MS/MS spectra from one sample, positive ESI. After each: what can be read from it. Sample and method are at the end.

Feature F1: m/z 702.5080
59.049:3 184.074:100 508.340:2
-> Fragments are those of a phosphatidylcholine. Mass fits PC 30:2, C38H72NO8P, as [M+H]+.
Peaks:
  184.074 C5H15NO4P+

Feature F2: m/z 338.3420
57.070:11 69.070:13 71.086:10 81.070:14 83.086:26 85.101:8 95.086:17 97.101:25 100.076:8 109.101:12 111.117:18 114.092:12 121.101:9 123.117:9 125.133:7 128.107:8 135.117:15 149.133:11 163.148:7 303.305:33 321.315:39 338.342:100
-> [M+H]+ of FA 22:1 amide, C22H43NO; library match, given at the level the spectrum supports.
Peaks:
  57.070 C4H9+
  69.070 C5H9+
  71.086 C5H11+
  81.070 C6H9+
  83.086 C6H11+
  85.101 C6H13+
  95.086 C7H11+
  97.101 C7H13+
  100.076 C5H10NO+
  109.101 C8H13+
  111.117 C8H15+
  114.092 C6H12NO+
  121.101 C9H13+
  123.117 C9H15+
  125.133 C9H17+
  128.107 C7H14NO+
  135.117 C10H15+
  149.133 C11H17+
  163.148 C12H19+
  303.305 C22H39+ (loss of H2O + NH3)
  321.315 C22H41O+ (loss of NH3)
  338.342 C22H44NO+ precursor

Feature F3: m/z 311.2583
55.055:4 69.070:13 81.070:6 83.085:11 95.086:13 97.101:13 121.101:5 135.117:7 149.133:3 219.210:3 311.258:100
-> Composition C19H35O3+; not identified further.
Peaks:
  55.055 C4H7+
  69.070 C5H9+
  81.070 C6H9+
  83.085 C6H11+
  95.086 C7H11+
  97.101 C7H13+
  121.101 C9H13+
  135.117 C10H15+
  149.133 C11H17+
  311.258 C19H35O3+ precursor

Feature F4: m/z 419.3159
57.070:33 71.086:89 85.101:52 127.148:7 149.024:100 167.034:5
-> Level 4: C26H43O4+.
Peaks:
  57.070 C4H9+
  71.086 C5H11+
  85.101 C6H13+
  127.148 C9H19+
  149.024 C8H5O3+
  167.034 C8H7O4+

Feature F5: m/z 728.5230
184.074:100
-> [M+H]+ of PC 32:3, C40H74NO8P (rule-based lipid annotation).
Peaks:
  184.074 C5H15NO4P+

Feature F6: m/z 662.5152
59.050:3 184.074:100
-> [M+H]+ of PC O-28:1, C36H72NO7P (rule-based lipid annotation). Only the total of carbons and double bonds is known.
Peaks:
  184.074 C5H15NO4P+

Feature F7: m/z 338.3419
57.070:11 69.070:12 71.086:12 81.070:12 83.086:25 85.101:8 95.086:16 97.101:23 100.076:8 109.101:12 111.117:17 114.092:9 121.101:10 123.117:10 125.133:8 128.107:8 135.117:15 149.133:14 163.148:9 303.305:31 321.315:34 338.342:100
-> [M+H]+ of FA 22:1 amide, C22H43NO; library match, given at the level the spectrum supports. Double-bond position and branching are not determined.
Peaks:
  57.070 C4H9+
  69.070 C5H9+
  71.086 C5H11+
  81.070 C6H9+
  83.086 C6H11+
  85.101 C6H13+
  95.086 C7H11+
  97.101 C7H13+
  100.076 C5H10NO+
  109.101 C8H13+
  111.117 C8H15+
  114.092 C6H12NO+
  121.101 C9H13+
  123.117 C9H15+
  125.133 C9H17+
  128.107 C7H14NO+
  135.117 C10H15+
  149.133 C11H17+
  163.148 C12H19+
  303.305 C22H39+ (loss of H2O + NH3)
  321.315 C22H41O+ (loss of NH3)
  338.342 C22H44NO+ precursor

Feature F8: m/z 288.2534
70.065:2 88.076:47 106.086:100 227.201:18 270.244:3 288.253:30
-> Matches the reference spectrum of Lauryl diethanolamide. Formula C16H33NO3, ion [M+H]+, structure CCCCCCCCCCCC(=O)N(CCO)CCO. The spectrum does not place double bonds or branches. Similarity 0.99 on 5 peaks.
Peaks:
  70.065 C4H8N+
  88.076 C4H10NO+
  106.086 C4H12NO2+
  227.201 C14H27O2+ (loss of C2H7NO)
  270.244 C16H32NO2+ (loss of H2O)
  288.253 C16H34NO3+ precursor

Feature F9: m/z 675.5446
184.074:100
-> Likely formula C37H75N2O6P ([M+H]+, ion C37H76N2O6P+).
Peaks:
  184.074 C5H15NO4P+

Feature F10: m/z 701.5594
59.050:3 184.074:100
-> [M+H]+ of SM 34:2;O2, C39H77N2O6P.
Peaks:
  184.074 C5H15NO4P+

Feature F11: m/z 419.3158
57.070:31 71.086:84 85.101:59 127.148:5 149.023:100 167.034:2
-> Formula only (level 4): ion C26H43O4+; adduct uncertain.
Peaks:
  57.070 C4H9+
  71.086 C5H11+
  85.101 C6H13+
  127.148 C9H19+
  149.023 C8H5O3+

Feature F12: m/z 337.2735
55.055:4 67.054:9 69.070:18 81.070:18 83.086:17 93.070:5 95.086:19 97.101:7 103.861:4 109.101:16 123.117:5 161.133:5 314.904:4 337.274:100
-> Composition C21H37O3+; not identified further. Possibly formed in the source.
Peaks:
  55.055 C4H7+
  67.054 C5H7+
  69.070 C5H9+
  81.070 C6H9+
  83.086 C6H11+
  93.070 C7H9+
  95.086 C7H11+
  97.101 C7H13+
  109.101 C8H13+
  123.117 C9H15+
  161.133 C12H17+
  337.274 C21H37O3+ precursor

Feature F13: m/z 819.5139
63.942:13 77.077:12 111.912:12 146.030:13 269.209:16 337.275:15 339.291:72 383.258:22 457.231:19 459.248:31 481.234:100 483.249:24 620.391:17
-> Unknown.

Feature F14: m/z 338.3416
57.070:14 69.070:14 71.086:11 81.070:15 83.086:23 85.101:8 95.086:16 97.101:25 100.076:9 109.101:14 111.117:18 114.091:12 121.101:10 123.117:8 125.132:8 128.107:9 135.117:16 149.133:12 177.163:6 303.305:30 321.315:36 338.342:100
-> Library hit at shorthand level: FA 22:1 amide | C22H43NO | [M+H]+. Double-bond position and branching are not determined.
Peaks:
  57.070 C4H9+
  69.070 C5H9+
  71.086 C5H11+
  81.070 C6H9+
  83.086 C6H11+
  85.101 C6H13+
  95.086 C7H11+
  97.101 C7H13+
  100.076 C5H10NO+
  109.101 C8H13+
  111.117 C8H15+
  114.091 C6H12NO+
  121.101 C9H13+
  123.117 C9H15+
  125.132 C9H17+
  128.107 C7H14NO+
  135.117 C10H15+
  149.133 C11H17+
  177.163 C13H21+
  303.305 C22H39+ (loss of H2O + NH3)
  321.315 C22H41O+ (loss of NH3)
  338.342 C22H44NO+ precursor

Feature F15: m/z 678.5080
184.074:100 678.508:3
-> Likely formula C36H72NO8P ([M+H]+, ion C36H73NO8P+).
Peaks:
  184.074 C5H15NO4P+
  678.508 C36H73NO8P+ precursor

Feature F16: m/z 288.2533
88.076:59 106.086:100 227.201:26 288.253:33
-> Neutral formula C16H33NO3 ([M+H]+); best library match Lauryl diethanolamide, SMILES OCCN(CCO)C(=O)CCCCCCCCCCC. Chain, branch and double-bond positions are not determined.
Peaks:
  88.076 C4H10NO+
  106.086 C4H12NO2+
  227.201 C14H27O2+ (loss of C2H7NO)
  288.253 C16H34NO3+ precursor

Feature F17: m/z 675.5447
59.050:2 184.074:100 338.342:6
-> [M+H]+ of SM 32:1;O2, C37H75N2O6P (rule-based lipid annotation).
Peaks:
  184.074 C5H15NO4P+
  338.342 C22H44NO+

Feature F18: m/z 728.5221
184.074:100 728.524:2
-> PC 32:3, C40H74NO8P, [M+H]+; phosphatidylcholine by its class-specific fragments. Sum composition; the individual chains are not resolved.
Peaks:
  184.074 C5H15NO4P+
  728.524 C40H75NO8P+ precursor

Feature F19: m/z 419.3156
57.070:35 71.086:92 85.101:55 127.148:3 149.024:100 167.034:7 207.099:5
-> Precursor ion composition C26H43O4+; no structure assigned.
Peaks:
  57.070 C4H9+
  71.086 C5H11+
  85.101 C6H13+
  149.024 C8H5O3+
  167.034 C8H7O4+

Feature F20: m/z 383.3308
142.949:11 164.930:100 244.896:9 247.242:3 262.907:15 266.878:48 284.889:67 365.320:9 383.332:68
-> Unknown.

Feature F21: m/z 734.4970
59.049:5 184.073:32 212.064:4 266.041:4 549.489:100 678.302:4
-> PS 32:1, C38H72NO10P, [M+H]+; phosphatidylserine by its class-specific fragments. Only the total of carbons and double bonds is known.
Peaks:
  59.049 C3H7O+
  549.489 C35H65O4+

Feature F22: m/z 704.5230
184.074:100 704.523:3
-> [M+H]+ of PC 30:1, C38H74NO8P.
Peaks:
  184.074 C5H15NO4P+
  704.523 C38H75NO8P+ precursor

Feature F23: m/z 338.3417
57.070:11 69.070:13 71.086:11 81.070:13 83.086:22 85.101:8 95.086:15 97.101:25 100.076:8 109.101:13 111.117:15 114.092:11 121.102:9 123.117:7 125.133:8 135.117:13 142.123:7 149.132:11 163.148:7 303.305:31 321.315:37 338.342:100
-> FA 22:1 amide, C22H43NO, [M+H]+ (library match).
Peaks:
  57.070 C4H9+
  69.070 C5H9+
  71.086 C5H11+
  81.070 C6H9+
  83.086 C6H11+
  85.101 C6H13+
  95.086 C7H11+
  97.101 C7H13+
  100.076 C5H10NO+
  109.101 C8H13+
  111.117 C8H15+
  114.092 C6H12NO+
  121.102 C9H13+
  123.117 C9H15+
  125.133 C9H17+
  135.117 C10H15+
  142.123 C8H16NO+
  149.132 C11H17+
  163.148 C12H19+
  303.305 C22H39+ (loss of H2O + NH3)
  321.315 C22H41O+ (loss of NH3)
  338.342 C22H44NO+ precursor

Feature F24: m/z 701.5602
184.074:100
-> Likely formula C39H77N2O6P ([M+H]+, ion C39H78N2O6P+).
Peaks:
  184.074 C5H15NO4P+

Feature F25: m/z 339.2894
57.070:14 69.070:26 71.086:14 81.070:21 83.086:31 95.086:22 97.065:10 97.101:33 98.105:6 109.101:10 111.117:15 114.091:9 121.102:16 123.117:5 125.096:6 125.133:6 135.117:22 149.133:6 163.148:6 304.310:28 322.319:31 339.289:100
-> Composition C21H39O3+; not identified further. Class: Glycerolipids.
Peaks:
  57.070 C4H9+
  69.070 C5H9+
  71.086 C5H11+
  81.070 C6H9+
  83.086 C6H11+
  95.086 C7H11+
  97.065 C6H9O+
  97.101 C7H13+
  109.101 C8H13+
  111.117 C8H15+
  121.102 C9H13+
  123.117 C9H15+
  125.096 C8H13O+
  125.133 C9H17+
  135.117 C10H15+
  149.133 C11H17+
  163.148 C12H19+
  339.289 C21H39O3+ precursor

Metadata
Organism or sample type: Homo sapiens
Instrument: Thermo Q Exactive Orbitrap
Material: LNCaP AI cells
Method: positive polarity, reversed-phase C18
Strain: LNCaP AI
Extract: butanol-methanol (1:1)
This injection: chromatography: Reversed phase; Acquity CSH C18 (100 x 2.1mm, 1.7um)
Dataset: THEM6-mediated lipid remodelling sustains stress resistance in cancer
